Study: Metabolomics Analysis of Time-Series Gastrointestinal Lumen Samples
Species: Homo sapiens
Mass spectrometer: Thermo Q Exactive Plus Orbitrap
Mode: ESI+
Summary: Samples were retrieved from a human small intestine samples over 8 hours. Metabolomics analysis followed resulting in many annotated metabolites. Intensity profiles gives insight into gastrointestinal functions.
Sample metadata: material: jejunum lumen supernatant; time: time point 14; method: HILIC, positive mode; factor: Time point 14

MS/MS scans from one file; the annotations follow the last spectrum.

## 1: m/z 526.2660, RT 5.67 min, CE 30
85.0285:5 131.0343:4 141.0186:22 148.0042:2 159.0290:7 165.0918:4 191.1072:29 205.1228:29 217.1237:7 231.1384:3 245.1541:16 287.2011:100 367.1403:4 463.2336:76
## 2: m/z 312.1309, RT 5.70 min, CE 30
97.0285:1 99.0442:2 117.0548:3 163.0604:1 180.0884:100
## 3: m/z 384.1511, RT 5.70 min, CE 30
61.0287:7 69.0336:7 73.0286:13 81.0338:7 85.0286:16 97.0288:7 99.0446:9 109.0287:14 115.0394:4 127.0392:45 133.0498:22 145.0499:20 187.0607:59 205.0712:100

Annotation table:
1 (526.2660): Best ion formula, uncertain: C26H40NO10+. Likely class: Prenol lipids.
Peaks:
- 85.0285: C4H5O2+
- 141.0186: C6H5O4+
- 159.0290: C6H7O5+
- 165.0918: C10H13O2+
- 191.1072: C12H15O2+
- 205.1228: C13H17O2+
- 217.1237: C14H17O2+
- 245.1541: C16H21O2+
- 287.2011: C19H27O2+
- 367.1403: C18H23O8+
- 463.2336: C25H35O8+ (CH5NO2 lost)
2 (312.1309): Ion formula C12H18N5O5+; adduct and structure open.
Structure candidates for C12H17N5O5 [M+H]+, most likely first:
- 14% N2,N2-Dimethylguanosine, CN(C)c1nc2c(ncn2C2OC(CO)C(O)C2O)c(=O)[nH]1
- 86% none of these
Peaks:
- 180.0884: C7H10N5O+
3 (384.1511): C14H26NO11+; most likely C14H22O11 as [M+NH4]+. No structure assigned.
Peaks:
- 61.0287: C2H5O2+
- 69.0336: C4H5O+
- 73.0286: C3H5O2+
- 81.0338: C5H5O+
- 85.0286: C4H5O2+
- 97.0288: C5H5O2+
- 99.0446: C5H7O2+
- 109.0287: C6H5O2+
- 127.0392: C6H7O3+
- 133.0498: C5H9O4+
- 145.0499: C6H9O4+
- 187.0607: C8H11O5+
- 205.0712: C8H13O6+
